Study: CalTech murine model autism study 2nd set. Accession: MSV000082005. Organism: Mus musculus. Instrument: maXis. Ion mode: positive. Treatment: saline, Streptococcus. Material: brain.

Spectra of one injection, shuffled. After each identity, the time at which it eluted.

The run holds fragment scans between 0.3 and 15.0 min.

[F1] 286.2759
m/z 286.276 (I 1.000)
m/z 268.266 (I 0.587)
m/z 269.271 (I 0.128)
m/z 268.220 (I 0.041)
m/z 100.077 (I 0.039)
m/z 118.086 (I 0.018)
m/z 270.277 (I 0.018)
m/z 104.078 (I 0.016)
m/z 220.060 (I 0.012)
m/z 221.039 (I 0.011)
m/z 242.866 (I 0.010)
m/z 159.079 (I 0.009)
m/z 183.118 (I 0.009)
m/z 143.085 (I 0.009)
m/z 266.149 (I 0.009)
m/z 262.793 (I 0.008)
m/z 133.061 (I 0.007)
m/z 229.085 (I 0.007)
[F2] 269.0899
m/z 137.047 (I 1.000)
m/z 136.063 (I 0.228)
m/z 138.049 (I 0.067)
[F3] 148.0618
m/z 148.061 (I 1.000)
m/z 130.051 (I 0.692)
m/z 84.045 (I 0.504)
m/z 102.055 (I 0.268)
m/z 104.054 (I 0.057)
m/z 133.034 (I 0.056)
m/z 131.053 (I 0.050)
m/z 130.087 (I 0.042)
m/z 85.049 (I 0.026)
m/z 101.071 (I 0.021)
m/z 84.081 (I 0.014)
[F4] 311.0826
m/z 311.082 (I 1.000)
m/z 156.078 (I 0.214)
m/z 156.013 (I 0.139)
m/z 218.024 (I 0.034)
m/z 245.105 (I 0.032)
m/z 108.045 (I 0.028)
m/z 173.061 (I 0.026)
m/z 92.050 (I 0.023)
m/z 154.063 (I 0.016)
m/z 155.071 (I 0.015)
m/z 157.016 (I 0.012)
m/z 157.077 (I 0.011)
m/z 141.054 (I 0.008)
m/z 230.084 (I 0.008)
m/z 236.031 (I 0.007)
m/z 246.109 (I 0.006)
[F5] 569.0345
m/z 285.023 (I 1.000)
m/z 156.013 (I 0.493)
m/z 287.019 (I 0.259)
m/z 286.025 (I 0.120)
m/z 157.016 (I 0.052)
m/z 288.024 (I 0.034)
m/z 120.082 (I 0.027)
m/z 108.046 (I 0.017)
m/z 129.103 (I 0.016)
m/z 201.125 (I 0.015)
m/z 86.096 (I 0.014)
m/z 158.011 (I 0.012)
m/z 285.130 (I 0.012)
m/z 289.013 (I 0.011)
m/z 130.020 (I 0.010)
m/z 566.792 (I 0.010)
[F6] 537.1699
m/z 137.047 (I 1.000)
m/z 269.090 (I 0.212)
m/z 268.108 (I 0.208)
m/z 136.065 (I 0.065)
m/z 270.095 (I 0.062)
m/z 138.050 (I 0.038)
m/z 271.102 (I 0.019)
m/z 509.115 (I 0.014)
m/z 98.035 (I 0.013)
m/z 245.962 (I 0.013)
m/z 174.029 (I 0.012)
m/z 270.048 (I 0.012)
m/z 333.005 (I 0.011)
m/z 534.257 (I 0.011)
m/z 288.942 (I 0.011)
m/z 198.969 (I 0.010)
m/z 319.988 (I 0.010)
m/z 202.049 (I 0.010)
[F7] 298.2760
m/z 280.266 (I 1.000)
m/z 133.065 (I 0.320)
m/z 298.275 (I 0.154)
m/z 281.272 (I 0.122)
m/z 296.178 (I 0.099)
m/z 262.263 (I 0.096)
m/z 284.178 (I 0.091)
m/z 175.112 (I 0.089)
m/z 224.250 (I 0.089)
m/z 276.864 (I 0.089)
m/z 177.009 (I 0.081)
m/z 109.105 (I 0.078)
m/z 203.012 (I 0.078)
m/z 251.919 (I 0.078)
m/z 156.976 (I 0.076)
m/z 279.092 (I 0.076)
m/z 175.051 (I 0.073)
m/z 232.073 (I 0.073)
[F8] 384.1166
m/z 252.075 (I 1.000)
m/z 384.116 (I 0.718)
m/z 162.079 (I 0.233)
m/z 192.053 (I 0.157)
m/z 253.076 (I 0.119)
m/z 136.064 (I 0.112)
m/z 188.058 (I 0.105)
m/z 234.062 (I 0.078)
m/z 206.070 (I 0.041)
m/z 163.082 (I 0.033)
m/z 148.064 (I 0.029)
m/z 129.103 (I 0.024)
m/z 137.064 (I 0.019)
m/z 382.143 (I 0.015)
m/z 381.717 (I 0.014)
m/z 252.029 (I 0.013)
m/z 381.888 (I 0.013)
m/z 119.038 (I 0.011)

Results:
F1 (286.2759): Composition C17H36NO2+; not identified further. It comes off at 3.3 min.
Assigned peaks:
  100.077: C5H10NO+ (C12H26O lost)
  268.266: C17H34NO+ (H2O lost)
  286.276: C17H36NO2+ precursor
F2 (269.0899): Inosine, O=c1nc[nH]c2c1ncn2C1OC(CO)C(O)C1O; C10H12N4O5, [M+H]+. No standard was run. It comes off at 0.6 min.
Ranked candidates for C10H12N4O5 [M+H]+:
  Inosine, O=c1nc[nH]c2c1ncn2C1OC(CO)C(O)C1O 0.91
  none of these 0.09
Assigned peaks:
  136.063: C4H10NO4+ (C6H3N3O lost)
  137.047: C5H5N4O+ from *n1cnc2c(=O)nc[nH]c21
F3 (148.0618): glutamic acid, NC(CCC(=O)O)C(=O)O; C5H9NO4, [M+H]+. No standard was run. It comes off at 0.4 min.
Ranked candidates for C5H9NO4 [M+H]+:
  glutamic acid, NC(CCC(=O)O)C(=O)O 0.91
  none of these 0.09
Assigned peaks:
  84.045: C4H6NO+ (CH2O2 + H2O lost)
  102.055: C4H8NO2+ (CH2O2 lost)
  130.051: C5H8NO3+ (H2O lost)
  148.061: C5H10NO4+ precursor
F4 (311.0826): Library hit: Sulfadimethoxine; C12H14N4O4S; [M+H]+; COc1cc(NS(=O)(=O)c2ccc(N)cc2)nc(OC)n1. The isomer Sulfadoxine (COc1ncnc(NS(=O)(=O)c2ccc(N)cc2)c1OC) fits about as well. It comes off at 2.4 min.
Assigned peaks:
  92.050: C6H6N+
  108.045: C6H6NO+
  154.063: C6H8N3O2+ (C6H7NO2S lost)
  155.071: C8H11O3+ (C4H4N4OS lost)
  156.013: C6H6NO2S+ (C6H9N3O2 lost)
  156.078: C6H10N3O2+ (C6H5NO2S lost)
  218.024: C6H8N3O4S+ (C6H7N lost)
  245.105: C12H13N4O2+ (H2O2S lost)
  311.082: C12H15N4O4S+ precursor
F5 (569.0345): Composition C20H19Cl2N8O4S2+; not identified further. It comes off at 2.1 min.
F6 (537.1699): Composition C20H25N8O10+; not identified further. Class: Purine nucleosides. It comes off at 0.6 min.
Ranked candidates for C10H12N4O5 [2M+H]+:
  Inosine, O=c1nc[nH]c2c1ncn2C1OC(CO)C(O)C1O 0.30
  none of these 0.70
F7 (298.2760): Composition C18H36NO2+; not identified further. It comes off at 3.3 min.
Assigned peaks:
  280.266: C18H34NO+ (H2O lost)
  298.275: C18H36NO2+ precursor
F8 (384.1166): Putatively S-N6-succinyladenosine (C14H17N5O8, [M+H]+): O=C(O)CC(Nc1ncnc2c1ncn2C1OC(CO)C(O)C1O)C(=O)O. It comes off at 1.6 min.
Assigned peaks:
  136.064: C5H6N5+ protonated adenine
  148.064: C6H6N5+
  162.079: C7H8N5+
  252.075: C9H10N5O4+ from *n1cnc2c(NC(CC(=O)O)C(=O)O)ncnc21
  384.116: C14H18N5O8+ precursor
